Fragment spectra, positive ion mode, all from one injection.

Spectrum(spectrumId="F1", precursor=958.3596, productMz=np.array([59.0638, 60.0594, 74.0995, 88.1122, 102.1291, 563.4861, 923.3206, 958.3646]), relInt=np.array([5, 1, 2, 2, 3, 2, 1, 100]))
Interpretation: No annotation. Elutes at 10.4 min.

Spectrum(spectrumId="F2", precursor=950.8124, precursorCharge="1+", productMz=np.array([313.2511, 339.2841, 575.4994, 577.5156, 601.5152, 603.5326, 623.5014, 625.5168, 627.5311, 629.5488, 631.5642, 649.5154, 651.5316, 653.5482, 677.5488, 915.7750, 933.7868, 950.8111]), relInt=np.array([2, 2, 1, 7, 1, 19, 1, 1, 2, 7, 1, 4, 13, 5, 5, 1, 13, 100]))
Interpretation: Lipid: TG 58:7 (C61H104O6, [M+NH4]+). Elutes at 10.4 min.
Fragment ions: 950.8111 = C61H108NO6+ precursor; 933.7868 = C61H105O6+; 915.7750 = C61H103O5+; 677.5488 = C45H73O4+; 653.5482 = C43H73O4+; 651.5316 = C43H71O4+; 649.5154 = C43H69O4+; 631.5642 = C41H75O4+; 629.5488 = C41H73O4+; 627.5311 = C41H71O4+; 625.5168 = C41H69O4+; 623.5014 = C41H67O4+; 603.5326 = C39H71O4+; 601.5152 = C39H69O4+; 577.5156 = C37H69O4+; 575.4994 = C37H67O4+; 313.2511 = C22H33O+

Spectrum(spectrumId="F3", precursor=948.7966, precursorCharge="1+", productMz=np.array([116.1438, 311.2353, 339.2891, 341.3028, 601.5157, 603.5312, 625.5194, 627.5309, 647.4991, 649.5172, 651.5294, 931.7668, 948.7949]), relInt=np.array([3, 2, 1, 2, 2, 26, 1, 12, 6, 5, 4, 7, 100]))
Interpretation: Composition C61H106NO6+; not identified further. Estimated probability 1.00. Elutes at 10.3 min.
Fragment ions: 948.7949 = C61H106NO6+ precursor; 651.5294 = C43H71O4+; 649.5172 = C43H69O4+; 647.4991 = C43H67O4+; 627.5309 = C41H71O4+; 625.5194 = C41H69O4+; 603.5312 = C39H71O4+; 601.5157 = C39H69O4+; 341.3028 = C21H41O3+; 339.2891 = C21H39O3+; 311.2353 = C22H31O+

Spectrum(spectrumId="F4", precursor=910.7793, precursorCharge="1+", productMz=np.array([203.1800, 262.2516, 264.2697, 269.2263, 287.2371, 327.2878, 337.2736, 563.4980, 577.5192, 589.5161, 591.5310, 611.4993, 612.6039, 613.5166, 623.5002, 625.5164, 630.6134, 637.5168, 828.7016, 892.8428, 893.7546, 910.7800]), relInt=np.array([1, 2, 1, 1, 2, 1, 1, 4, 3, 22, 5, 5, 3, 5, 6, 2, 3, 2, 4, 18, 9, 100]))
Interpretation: [M+NH4]+ of TG 55:6, C58H100O6 (rule-based lipid annotation). Elutes at 10.2 min.
Fragment ions: 910.7800 = C58H104NO6+ precursor; 893.7546 = C58H101O6+; 828.7016 = C52H94NO6+; 637.5168 = C42H69O4+; 630.6134 = C42H80NO2+; 625.5164 = C41H69O4+; 623.5002 = C41H67O4+; 613.5166 = C40H69O4+; 611.4993 = C40H67O4+; 591.5310 = C38H71O4+; 589.5161 = C38H69O4+; 577.5192 = C37H69O4+; 337.2736 = C21H37O3+; 327.2878 = C20H39O3+; 287.2371 = C20H31O+; 269.2263 = C20H29+; 264.2697 = C18H34N+; 262.2516 = C18H32N+; 203.1800 = C15H23+

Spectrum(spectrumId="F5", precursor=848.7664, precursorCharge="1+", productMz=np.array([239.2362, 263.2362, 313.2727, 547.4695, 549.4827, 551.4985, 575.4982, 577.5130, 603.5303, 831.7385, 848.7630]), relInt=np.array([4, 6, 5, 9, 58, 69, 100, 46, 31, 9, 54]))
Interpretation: [M+NH4]+ of TG 50:2, C53H98O6 (rule-based lipid annotation). Sum composition; the individual chains are not resolved. Elutes at 10.3 min.
Fragment ions: 848.7630 = C53H102NO6+ precursor; 831.7385 = C53H99O6+; 603.5303 = C39H71O4+; 547.4695 = C35H63O4+; 313.2727 = C19H37O3+; 263.2362 = C18H31O+; 239.2362 = C16H31O+

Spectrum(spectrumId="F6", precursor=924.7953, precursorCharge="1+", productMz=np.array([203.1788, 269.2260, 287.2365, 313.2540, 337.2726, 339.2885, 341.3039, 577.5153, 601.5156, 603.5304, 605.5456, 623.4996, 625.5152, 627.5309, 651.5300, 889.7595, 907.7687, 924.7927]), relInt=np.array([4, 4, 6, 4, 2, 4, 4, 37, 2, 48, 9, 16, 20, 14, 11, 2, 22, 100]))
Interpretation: [M+NH4]+ of TG 56:6, C59H102O6 (rule-based lipid annotation). Elutes at 10.4 min.
Fragment ions: 924.7927 = C59H106NO6+ precursor; 907.7687 = C59H103O6+; 889.7595 = C59H101O5+; 651.5300 = C43H71O4+; 627.5309 = C41H71O4+; 625.5152 = C41H69O4+; 623.4996 = C41H67O4+; 605.5456 = C39H73O4+; 603.5304 = C39H71O4+; 601.5156 = C39H69O4+; 577.5153 = C37H69O4+; 341.3039 = C21H41O3+; 339.2885 = C21H39O3+; 337.2726 = C21H37O3+; 313.2540 = C22H33O+; 287.2365 = C20H31O+; 269.2260 = C20H29+; 203.1788 = C15H23+

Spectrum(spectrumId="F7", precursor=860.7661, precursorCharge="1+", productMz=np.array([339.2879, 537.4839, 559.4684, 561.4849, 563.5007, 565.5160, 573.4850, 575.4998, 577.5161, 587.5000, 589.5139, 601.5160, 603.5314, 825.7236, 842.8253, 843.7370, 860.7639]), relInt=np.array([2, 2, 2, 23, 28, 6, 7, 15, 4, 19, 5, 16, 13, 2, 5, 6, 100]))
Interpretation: triacylglycerol; TG 51:3; C54H98O6; [M+NH4]+. Elutes at 10.3 min.
Fragment ions: 860.7639 = C54H102NO6+ precursor; 843.7370 = C54H99O6+; 603.5314 = C39H71O4+; 601.5160 = C39H69O4+; 587.5000 = C38H67O4+; 577.5161 = C37H69O4+; 575.4998 = C37H67O4+; 573.4850 = C37H65O4+; 565.5160 = C36H69O4+; 563.5007 = C36H67O4+; 561.4849 = C36H65O4+; 559.4684 = C36H63O4+; 537.4839 = C34H65O4+; 339.2879 = C21H39O3+

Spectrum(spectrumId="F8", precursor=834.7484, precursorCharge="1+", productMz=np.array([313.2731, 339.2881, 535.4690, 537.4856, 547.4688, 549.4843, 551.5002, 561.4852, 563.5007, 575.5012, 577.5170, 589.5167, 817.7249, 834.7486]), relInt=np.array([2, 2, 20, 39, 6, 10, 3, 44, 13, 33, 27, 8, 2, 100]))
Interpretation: Lipid: TG 49:2 (C52H96O6, [M+NH4]+). Elutes at 10.2 min.
Fragment ions: 834.7486 = C52H100NO6+ precursor; 817.7249 = C52H97O6+; 589.5167 = C38H69O4+; 577.5170 = C37H69O4+; 575.5012 = C37H67O4+; 563.5007 = C36H67O4+; 561.4852 = C36H65O4+; 551.5002 = C35H67O4+; 549.4843 = C35H65O4+; 547.4688 = C35H63O4+; 537.4856 = C34H65O4+; 535.4690 = C34H63O4+; 339.2881 = C21H39O3+; 313.2731 = C19H37O3+

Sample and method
This injection: run type: pooled QC
Dataset: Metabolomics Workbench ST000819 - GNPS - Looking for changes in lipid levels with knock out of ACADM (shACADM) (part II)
